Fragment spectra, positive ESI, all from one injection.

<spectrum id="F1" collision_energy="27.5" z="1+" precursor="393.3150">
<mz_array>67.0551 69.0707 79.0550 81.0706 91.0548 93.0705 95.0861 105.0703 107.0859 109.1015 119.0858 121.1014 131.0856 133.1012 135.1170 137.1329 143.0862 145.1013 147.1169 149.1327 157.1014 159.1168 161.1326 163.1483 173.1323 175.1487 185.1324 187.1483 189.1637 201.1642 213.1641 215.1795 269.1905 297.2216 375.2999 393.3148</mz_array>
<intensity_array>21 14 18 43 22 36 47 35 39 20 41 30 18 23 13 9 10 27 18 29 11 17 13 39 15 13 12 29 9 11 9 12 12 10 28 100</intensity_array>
<assignment>"C5H7+" "C5H9+" "C6H7+" "C6H9+" "C7H7+" "C7H9+" "C7H11+" "C8H9+" "C8H11+" "C8H13+" "C9H11+" "C9H13+" "C10H11+" "C10H13+" "C10H15+" "C10H17+" "C11H11+" "C11H13+" "C11H15+" "C11H17+" "C12H13+" "C12H15+" "C12H17+" "C12H19+" "C13H17+" "C13H19+" "C14H17+" "C14H19+" "C14H21+" "C15H21+" "C16H21+" "C16H23+" "C19H25O+" "C21H29O+ loss of C7H12" "" "C28H41O+ (precursor)"</assignment>
</spectrum>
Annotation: Ion formula C28H41O+; adduct and structure open.

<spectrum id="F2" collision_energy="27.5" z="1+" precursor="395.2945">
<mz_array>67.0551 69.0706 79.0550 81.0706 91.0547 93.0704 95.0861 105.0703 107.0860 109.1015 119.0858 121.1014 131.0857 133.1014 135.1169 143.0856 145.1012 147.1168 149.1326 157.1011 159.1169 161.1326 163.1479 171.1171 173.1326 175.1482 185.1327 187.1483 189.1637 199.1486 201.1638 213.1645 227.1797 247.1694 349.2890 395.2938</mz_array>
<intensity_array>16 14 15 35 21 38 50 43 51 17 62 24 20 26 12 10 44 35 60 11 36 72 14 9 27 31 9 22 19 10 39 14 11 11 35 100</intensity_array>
<assignment>"C5H7+" "C5H9+" "C6H7+" "C6H9+" "C7H7+" "C7H9+" "C7H11+" "C8H9+" "C8H11+" "C8H13+" "C9H11+" "C9H13+" "C10H11+" "C10H13+" "C10H15+" "C11H11+" "C11H13+" "C11H15+" "C11H17+" "C12H13+" "C12H15+" "C12H17+" "C12H19+" "C13H15+" "C13H17+" "C13H19+" "C14H17+" "C14H19+" "C14H21+" "C15H19+" "C15H21+" "" "C17H23+" "" "C26H37+ loss of CH2O2" "C27H39O2+ (precursor)"</assignment>
</spectrum>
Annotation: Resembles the [M+H-H2O]+ spectrum of enoxolone (CC1(C(=O)O)CCC2(C)CCC3(C)C(=CC(=O)C4C5(C)CCC(O)C(C)(C)C5CCC43C)C2C1, m/z 453.3363); the precursor differs by -C3H6O. (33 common, 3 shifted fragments) That gives C27H39O2+. The formula is firmer than the structure. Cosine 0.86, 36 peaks.

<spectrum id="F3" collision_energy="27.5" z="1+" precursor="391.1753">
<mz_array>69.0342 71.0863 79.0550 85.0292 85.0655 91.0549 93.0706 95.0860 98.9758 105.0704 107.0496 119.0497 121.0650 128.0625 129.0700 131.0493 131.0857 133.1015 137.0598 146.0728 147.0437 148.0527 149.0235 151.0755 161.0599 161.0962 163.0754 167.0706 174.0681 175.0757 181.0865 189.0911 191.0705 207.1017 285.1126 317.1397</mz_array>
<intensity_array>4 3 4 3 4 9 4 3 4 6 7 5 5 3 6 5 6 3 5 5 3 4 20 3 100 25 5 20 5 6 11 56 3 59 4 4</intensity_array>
<assignment>"" "" "C6H7+" "" "" "C7H7+" "C7H9+" "" "" "C8H9+" "C7H7O+" "C8H7O+" "C8H9O+" "" "C10H9+" "C9H7O+" "C10H11+" "" "C8H9O2+" "" "" "" "C8H5O3+" "" "C10H9O2+" "C11H13O+" "C10H11O2+" "C9H11O3+" "" "C11H11O2+" "C10H13O3+" "C12H13O2+" "" "C12H15O3+" "C17H17O4+" "C18H21O5+ loss of C3H6O2"</assignment>
</spectrum>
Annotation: Ion C21H27O7+, likely [M+H]+ of C21H26O7; structure open.

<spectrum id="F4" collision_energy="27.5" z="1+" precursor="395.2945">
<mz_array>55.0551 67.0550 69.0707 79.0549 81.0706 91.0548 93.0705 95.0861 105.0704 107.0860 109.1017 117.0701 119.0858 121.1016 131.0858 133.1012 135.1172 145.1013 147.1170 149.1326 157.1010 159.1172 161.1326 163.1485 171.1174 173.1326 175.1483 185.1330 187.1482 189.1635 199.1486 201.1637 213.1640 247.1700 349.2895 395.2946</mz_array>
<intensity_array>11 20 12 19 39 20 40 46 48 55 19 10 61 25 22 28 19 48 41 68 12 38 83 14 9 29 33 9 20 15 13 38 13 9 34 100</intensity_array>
<assignment>"C4H7+" "C5H7+" "C5H9+" "C6H7+" "C6H9+" "C7H7+" "C7H9+" "C7H11+" "C8H9+" "C8H11+" "C8H13+" "C9H9+" "C9H11+" "C9H13+" "C10H11+" "C10H13+" "C10H15+" "C11H13+" "C11H15+" "C11H17+" "C12H13+" "C12H15+" "C12H17+" "C12H19+" "C13H15+" "C13H17+" "C13H19+" "C14H17+" "C14H19+" "C14H21+" "C15H19+" "C15H21+" "C16H21+" "C16H23O2+" "C26H37+ loss of CH2O2" "C27H39O2+ (precursor)"</assignment>
</spectrum>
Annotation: Ion formula C27H39O2+; adduct and structure open.

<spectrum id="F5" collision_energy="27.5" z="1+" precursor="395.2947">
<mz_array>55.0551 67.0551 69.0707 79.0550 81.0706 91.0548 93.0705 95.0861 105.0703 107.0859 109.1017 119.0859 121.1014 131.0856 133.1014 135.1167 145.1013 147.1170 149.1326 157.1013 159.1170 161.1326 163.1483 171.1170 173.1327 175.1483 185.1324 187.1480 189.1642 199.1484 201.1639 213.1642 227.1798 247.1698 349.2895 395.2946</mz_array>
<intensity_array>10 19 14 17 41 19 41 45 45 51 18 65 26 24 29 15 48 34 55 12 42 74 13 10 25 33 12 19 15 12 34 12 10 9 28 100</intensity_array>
<assignment>"C4H7+" "C5H7+" "C5H9+" "C6H7+" "C6H9+" "C7H7+" "C7H9+" "C7H11+" "C8H9+" "C8H11+" "C8H13+" "C9H11+" "C9H13+" "C10H11+" "C10H13+" "C10H15+" "C11H13+" "C11H15+" "C11H17+" "C12H13+" "C12H15+" "C12H17+" "C12H19+" "C13H15+" "C13H17+" "C13H19+" "C14H17+" "C14H19+" "C14H21+" "C15H19+" "C15H21+" "" "C17H23+" "" "C26H37+ loss of CH2O2" "C27H39O2+ (precursor)"</assignment>
</spectrum>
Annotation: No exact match. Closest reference: enoxolone, CC1(C(=O)O)CCC2(C)CCC3(C)C(=CC(=O)C4C5(C)CCC(O)C(C)(C)C5CCC43C)C2C1 ([M+H-H2O]+ 453.3363), shifted by -58.0419 (-C3H6O). (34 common, 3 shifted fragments) Ion formula C27H39O2+. The link is tentative.

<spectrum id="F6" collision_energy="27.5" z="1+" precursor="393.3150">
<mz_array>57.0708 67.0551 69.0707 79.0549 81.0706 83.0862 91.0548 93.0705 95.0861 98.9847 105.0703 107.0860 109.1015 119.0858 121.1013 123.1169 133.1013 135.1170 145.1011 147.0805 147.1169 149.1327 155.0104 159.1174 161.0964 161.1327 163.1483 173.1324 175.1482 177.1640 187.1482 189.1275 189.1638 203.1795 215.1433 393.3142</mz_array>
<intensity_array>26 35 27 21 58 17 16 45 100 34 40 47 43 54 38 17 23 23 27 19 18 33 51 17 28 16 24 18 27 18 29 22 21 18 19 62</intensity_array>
<assignment>"C4H9+" "C5H7+" "C5H9+" "C6H7+" "C6H9+" "C6H11+" "C7H7+" "C7H9+" "C7H11+" "" "C8H9+" "C8H11+" "C8H13+" "C9H11+" "C9H13+" "C9H15+" "C10H13+" "C10H15+" "C11H13+" "C10H11O+" "C11H15+" "C11H17+" "" "C12H15+" "C11H13O+" "C12H17+" "C12H19+" "C13H17+" "C13H19+" "C13H21+" "C14H19+" "C13H17O+" "C14H21+" "C15H23+" "C15H19O+" "C28H41O+ (precursor)"</assignment>
</spectrum>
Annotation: Ion formula C28H41O+; adduct and structure open.

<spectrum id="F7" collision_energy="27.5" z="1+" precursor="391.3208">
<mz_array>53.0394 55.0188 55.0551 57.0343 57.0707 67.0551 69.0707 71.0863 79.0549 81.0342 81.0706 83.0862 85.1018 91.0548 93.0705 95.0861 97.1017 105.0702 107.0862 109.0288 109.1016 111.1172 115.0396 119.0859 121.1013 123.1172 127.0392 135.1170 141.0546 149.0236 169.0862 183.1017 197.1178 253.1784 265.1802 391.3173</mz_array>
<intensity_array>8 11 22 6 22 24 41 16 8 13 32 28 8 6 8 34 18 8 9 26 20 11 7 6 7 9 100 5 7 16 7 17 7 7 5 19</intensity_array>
<assignment>"C4H5+" "C3H3O+" "C4H7+" "C3H5O+" "C4H9+" "C5H7+" "C5H9+" "C5H11+" "C6H7+" "C5H5O+" "C6H9+" "C6H11+" "C6H13+" "C7H7+" "C7H9+" "C7H11+" "C7H13+" "C8H9+" "C8H11+" "C6H5O2+" "C8H13+" "C8H15+" "C5H7O3+" "C9H11+" "C9H13+" "C9H15+" "C6H7O3+" "C10H15+" "C7H9O3+" "" "C9H13O3+" "C10H15O3+" "C11H17O3+" "" "C16H25O3+" "C25H43O3+ (precursor)"</assignment>
</spectrum>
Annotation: Ion formula C25H43O3+; adduct and structure open.

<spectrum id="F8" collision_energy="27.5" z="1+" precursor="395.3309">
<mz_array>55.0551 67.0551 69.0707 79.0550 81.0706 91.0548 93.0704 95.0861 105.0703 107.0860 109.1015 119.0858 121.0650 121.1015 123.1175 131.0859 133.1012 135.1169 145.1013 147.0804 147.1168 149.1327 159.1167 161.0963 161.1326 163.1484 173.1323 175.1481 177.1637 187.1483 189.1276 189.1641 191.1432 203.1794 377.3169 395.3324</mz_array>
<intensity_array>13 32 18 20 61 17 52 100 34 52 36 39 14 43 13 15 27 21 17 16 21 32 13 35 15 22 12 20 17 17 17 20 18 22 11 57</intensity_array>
<assignment>"C4H7+" "C5H7+" "C5H9+" "C6H7+" "C6H9+" "C7H7+" "C7H9+" "C7H11+" "C8H9+" "C8H11+" "C8H13+" "C9H11+" "C8H9O+" "C9H13+" "C9H15+" "C10H11+" "C10H13+" "C10H15+" "C11H13+" "C10H11O+" "C11H15+" "C11H17+" "C12H15+" "C11H13O+" "C12H17+" "C12H19+" "C13H17+" "C13H19+" "C13H21+" "C14H19+" "C13H17O+" "C14H21+" "C13H19O+" "C15H23+" "" "C28H43O+ (precursor)"</assignment>
</spectrum>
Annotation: Ion formula C28H43O+; adduct and structure open.

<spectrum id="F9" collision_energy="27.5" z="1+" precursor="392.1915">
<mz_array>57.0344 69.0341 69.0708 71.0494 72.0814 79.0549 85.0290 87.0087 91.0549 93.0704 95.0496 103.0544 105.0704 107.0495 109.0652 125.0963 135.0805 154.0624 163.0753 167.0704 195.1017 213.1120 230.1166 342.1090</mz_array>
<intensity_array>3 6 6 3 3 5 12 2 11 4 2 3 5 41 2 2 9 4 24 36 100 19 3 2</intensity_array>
<assignment>"" "C4H5O+" "C5H9+" "" "" "C6H7+" "C4H5O2+" "" "C7H7+" "" "" "" "C8H9+" "C7H7O+" "" "" "C9H11O+" "" "C10H11O2+" "C9H11O3+" "C11H15O3+" "C11H17O4+" "" ""</assignment>
</spectrum>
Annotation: Ion C17H30NO9+, likely [M+NH4]+ of C17H26O9; structure open. Class: Organooxygen compounds.
Ranked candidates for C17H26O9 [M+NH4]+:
- Dihydrosyringin, COc1cc(CCCO)cc(OC)c1OC1OC(CO)C(O)C(O)C1O 0.47
- none of these 0.53

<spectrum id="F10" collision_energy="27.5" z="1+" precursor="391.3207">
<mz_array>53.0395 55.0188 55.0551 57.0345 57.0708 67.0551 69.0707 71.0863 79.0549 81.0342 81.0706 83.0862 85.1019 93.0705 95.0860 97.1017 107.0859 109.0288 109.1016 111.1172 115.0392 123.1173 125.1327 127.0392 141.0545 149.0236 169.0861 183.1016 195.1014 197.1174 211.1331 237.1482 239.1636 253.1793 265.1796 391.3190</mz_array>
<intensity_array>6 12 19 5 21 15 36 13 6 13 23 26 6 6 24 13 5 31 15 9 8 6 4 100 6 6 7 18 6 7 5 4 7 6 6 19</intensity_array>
<assignment>"C4H5+" "C3H3O+" "C4H7+" "C3H5O+" "C4H9+" "C5H7+" "C5H9+" "C5H11+" "C6H7+" "C5H5O+" "C6H9+" "C6H11+" "C6H13+" "C7H9+" "C7H11+" "C7H13+" "C8H11+" "C6H5O2+" "C8H13+" "C8H15+" "C5H7O3+" "C9H15+" "" "C6H7O3+" "C7H9O3+" "" "C9H13O3+" "C10H15O3+" "C11H15O3+" "C11H17O3+" "C12H19O3+" "" "" "" "C16H25O3+" "C25H43O3+ (precursor)"</assignment>
</spectrum>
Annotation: Ion formula C25H43O3+; adduct and structure open.

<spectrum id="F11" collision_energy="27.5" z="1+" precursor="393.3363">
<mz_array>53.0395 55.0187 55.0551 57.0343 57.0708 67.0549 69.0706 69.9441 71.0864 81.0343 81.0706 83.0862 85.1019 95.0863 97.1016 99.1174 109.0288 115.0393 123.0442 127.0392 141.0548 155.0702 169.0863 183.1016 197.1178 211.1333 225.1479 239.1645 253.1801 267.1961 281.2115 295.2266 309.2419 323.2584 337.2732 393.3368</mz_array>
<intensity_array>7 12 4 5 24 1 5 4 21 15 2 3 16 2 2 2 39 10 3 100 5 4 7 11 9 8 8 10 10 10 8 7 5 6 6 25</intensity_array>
<assignment>"C4H5+" "C3H3O+" "C4H7+" "C3H5O+" "C4H9+" "" "C5H9+" "" "C5H11+" "C5H5O+" "" "" "C6H13+" "" "" "" "C6H5O2+" "C5H7O3+" "" "C6H7O3+" "C7H9O3+" "" "C9H13O3+" "C10H15O3+" "C11H17O3+" "C12H19O3+" "" "C14H23O3+" "C15H25O3+" "C16H27O3+" "C17H29O3+" "C18H31O3+ loss of C7H14" "" "C20H35O3+ loss of C5H10" "" "C25H45O3+ (precursor)"</assignment>
</spectrum>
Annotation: Ion formula C25H45O3+; adduct and structure open.

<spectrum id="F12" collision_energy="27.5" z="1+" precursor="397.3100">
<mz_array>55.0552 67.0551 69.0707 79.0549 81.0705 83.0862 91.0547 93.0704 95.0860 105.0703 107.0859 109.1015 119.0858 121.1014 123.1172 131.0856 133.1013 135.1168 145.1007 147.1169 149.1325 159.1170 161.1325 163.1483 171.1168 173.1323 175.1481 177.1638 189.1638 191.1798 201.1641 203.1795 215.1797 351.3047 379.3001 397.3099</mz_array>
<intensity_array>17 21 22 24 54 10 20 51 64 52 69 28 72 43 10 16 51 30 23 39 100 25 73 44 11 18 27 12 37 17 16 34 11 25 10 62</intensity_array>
<assignment>"C4H7+" "C5H7+" "C5H9+" "C6H7+" "C6H9+" "C6H11+" "C7H7+" "C7H9+" "C7H11+" "C8H9+" "C8H11+" "C8H13+" "C9H11+" "C9H13+" "C9H15+" "C10H11+" "C10H13+" "C10H15+" "C11H13+" "C11H15+" "C11H17+" "C12H15+" "C12H17+" "C12H19+" "C13H15+" "C13H17+" "C13H19+" "C13H21+" "C14H21+" "C14H23+" "C15H21+" "C15H23+" "C16H23+" "C26H39+ loss of CH2O2" "C27H39O+ loss of H2O" "C27H41O2+ (precursor)"</assignment>
</spectrum>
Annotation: Ion formula C27H41O2+; adduct and structure open. Class: Steroids and steroid derivatives.

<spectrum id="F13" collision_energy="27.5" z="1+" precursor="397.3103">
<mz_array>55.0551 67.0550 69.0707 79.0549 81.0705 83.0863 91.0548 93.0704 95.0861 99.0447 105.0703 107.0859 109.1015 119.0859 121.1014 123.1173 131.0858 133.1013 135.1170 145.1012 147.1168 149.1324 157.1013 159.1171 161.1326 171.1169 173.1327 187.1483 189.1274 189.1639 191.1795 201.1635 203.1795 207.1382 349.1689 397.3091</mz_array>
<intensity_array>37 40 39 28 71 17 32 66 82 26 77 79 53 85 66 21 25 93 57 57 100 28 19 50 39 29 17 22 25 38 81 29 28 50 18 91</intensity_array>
<assignment>"C4H7+" "C5H7+" "C5H9+" "C6H7+" "C6H9+" "C6H11+" "C7H7+" "C7H9+" "C7H11+" "" "C8H9+" "C8H11+" "C8H13+" "C9H11+" "C9H13+" "C9H15+" "C10H11+" "C10H13+" "C10H15+" "C11H13+" "C11H15+" "C11H17+" "" "C12H15+" "C12H17+" "" "C13H17+" "C14H19+" "" "C14H21+" "C14H23+" "C15H21+" "C15H23+" "C13H19O2+" "" "C27H41O2+ (precursor)"</assignment>
</spectrum>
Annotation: Level 3: related to the [M+H-H2O]+ ion of Ursolic acid, CC1CCC2(C(=O)O)CCC3(C)C(=CCC4C5(C)CCC(O)C(C)(C)C5CCC43C)C2C1C, with -C3H6 (-42.0470 Da). 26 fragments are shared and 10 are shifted. That gives C27H41O2+. The scaffold is a hypothesis. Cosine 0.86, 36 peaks.

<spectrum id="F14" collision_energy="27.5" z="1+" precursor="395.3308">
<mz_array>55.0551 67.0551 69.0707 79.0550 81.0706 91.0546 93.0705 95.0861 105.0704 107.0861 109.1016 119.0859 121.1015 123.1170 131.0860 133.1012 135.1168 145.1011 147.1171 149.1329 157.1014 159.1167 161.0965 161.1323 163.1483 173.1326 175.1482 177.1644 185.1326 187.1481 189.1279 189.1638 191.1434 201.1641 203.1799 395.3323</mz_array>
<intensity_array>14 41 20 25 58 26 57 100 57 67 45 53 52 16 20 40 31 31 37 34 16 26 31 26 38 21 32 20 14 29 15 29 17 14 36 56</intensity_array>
<assignment>"C4H7+" "C5H7+" "C5H9+" "C6H7+" "C6H9+" "C7H7+" "C7H9+" "C7H11+" "C8H9+" "C8H11+" "C8H13+" "C9H11+" "C9H13+" "C9H15+" "C10H11+" "C10H13+" "C10H15+" "C11H13+" "C11H15+" "C11H17+" "C12H13+" "C12H15+" "C11H13O+" "C12H17+" "C12H19+" "C13H17+" "C13H19+" "C13H21+" "C14H17+" "C14H19+" "C13H17O+" "C14H21+" "C13H19O+" "C15H21+" "C15H23+" "C28H43O+ (precursor)"</assignment>
</spectrum>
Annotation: Ion formula C28H43O+; adduct and structure open.

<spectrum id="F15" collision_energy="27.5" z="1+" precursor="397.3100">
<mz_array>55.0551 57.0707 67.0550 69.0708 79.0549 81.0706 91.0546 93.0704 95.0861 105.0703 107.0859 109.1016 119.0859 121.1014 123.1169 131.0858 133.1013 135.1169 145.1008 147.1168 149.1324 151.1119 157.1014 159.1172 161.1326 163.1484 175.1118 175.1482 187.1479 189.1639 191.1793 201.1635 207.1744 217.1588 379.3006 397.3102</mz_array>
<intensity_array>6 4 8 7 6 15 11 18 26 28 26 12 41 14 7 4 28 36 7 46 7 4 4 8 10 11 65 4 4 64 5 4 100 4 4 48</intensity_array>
<assignment>"C4H7+" "" "C5H7+" "C5H9+" "C6H7+" "C6H9+" "C7H7+" "C7H9+" "C7H11+" "C8H9+" "C8H11+" "C8H13+" "C9H11+" "C9H13+" "C9H15+" "C10H11+" "C10H13+" "C10H15+" "C11H13+" "C11H15+" "C11H17+" "" "" "C12H15+" "C12H17+" "C12H19+" "C12H15O+" "C13H19+" "C14H19+" "C14H21+" "C14H23+" "" "C14H23O+" "" "C27H39O+ loss of H2O" "C27H41O2+ (precursor)"</assignment>
</spectrum>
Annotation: Ion formula C27H41O2+; adduct and structure open.

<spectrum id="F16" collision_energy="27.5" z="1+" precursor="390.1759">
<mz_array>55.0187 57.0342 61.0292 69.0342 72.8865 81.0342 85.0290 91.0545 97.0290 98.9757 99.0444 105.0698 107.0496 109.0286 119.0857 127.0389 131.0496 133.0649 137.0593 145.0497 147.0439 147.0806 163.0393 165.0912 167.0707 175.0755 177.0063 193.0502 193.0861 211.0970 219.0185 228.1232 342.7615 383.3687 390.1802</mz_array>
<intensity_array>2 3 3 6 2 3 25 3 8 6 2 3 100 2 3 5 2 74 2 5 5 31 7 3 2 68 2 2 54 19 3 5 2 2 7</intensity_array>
<assignment>"" "C3H5O+" "C2H5O2+" "C4H5O+" "" "C5H5O+" "C4H5O2+" "C7H7+" "C5H5O2+" "" "" "" "C7H7O+" "" "" "" "C9H7O+" "C9H9O+" "" "" "" "C10H11O+" "" "" "" "C11H11O2+" "" "" "C11H13O3+" "C11H15O4+" "" "" "" "" "C17H28NO9+ (precursor)"</assignment>
</spectrum>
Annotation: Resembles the [M+NH4]+ spectrum of Benzenepentanoic acid, beta-(hexopyranosyloxy)- (O=C(O)CC(CCc1ccccc1)OC1OC(CO)C(O)C(O)C1O, m/z 374.1809); the precursor differs by +O. 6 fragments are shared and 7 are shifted. Formula C17H24O9, [M+NH4]+. Most simply an extra oxygen (hydroxylated or oxidized form), position undetermined. Treat the relationship as a lead only. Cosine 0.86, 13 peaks.

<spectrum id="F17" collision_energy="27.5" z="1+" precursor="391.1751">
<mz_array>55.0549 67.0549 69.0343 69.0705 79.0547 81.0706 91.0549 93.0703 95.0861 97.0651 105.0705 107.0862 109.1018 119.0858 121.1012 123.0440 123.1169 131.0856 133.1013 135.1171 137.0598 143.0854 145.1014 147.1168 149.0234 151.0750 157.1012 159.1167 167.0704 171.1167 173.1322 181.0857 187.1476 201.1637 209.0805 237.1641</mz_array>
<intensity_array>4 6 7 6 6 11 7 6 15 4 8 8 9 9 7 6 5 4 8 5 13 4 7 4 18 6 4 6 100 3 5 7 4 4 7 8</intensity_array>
<assignment>"C4H7+" "C5H7+" "C4H5O+" "C5H9+" "C6H7+" "C6H9+" "C7H7+" "C7H9+" "C7H11+" "C6H9O+" "C8H9+" "C8H11+" "C8H13+" "C9H11+" "C9H13+" "C7H7O2+" "C9H15+" "C10H11+" "C10H13+" "C10H15+" "C8H9O2+" "C11H11+" "C11H13+" "" "C8H5O3+" "C9H11O2+" "C12H13+" "C12H15+" "C9H11O3+" "" "C13H17+" "C10H13O3+" "" "" "C11H13O4+" "C18H21+"</assignment>
</spectrum>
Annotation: Ion formula C21H27O7+; adduct and structure open.

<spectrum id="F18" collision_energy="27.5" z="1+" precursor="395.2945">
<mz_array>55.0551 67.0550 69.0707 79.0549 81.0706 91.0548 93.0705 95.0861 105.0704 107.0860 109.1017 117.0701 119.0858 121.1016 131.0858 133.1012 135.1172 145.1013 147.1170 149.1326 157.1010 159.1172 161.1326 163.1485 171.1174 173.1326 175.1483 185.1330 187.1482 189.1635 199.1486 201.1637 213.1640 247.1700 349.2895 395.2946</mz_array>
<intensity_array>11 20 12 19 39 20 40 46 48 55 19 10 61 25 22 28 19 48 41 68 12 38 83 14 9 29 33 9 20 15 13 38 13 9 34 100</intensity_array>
<assignment>"C4H7+" "C5H7+" "C5H9+" "C6H7+" "C6H9+" "C7H7+" "C7H9+" "C7H11+" "C8H9+" "C8H11+" "C8H13+" "C9H9+" "C9H11+" "C9H13+" "C10H11+" "C10H13+" "C10H15+" "C11H13+" "C11H15+" "C11H17+" "C12H13+" "C12H15+" "C12H17+" "C12H19+" "C13H15+" "C13H17+" "C13H19+" "C14H17+" "C14H19+" "C14H21+" "C15H19+" "C15H21+" "C16H21+" "C16H23O2+" "C26H37+ loss of CH2O2" "C27H39O2+ (precursor)"</assignment>
</spectrum>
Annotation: Ion formula C27H39O2+; adduct and structure open.

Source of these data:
Organism listed for the study: Ilex latifolia
Acquired on: Q Exactive
Dataset: Reference metabolome of Ilex latifolia, several tissues, redundant spectra removed
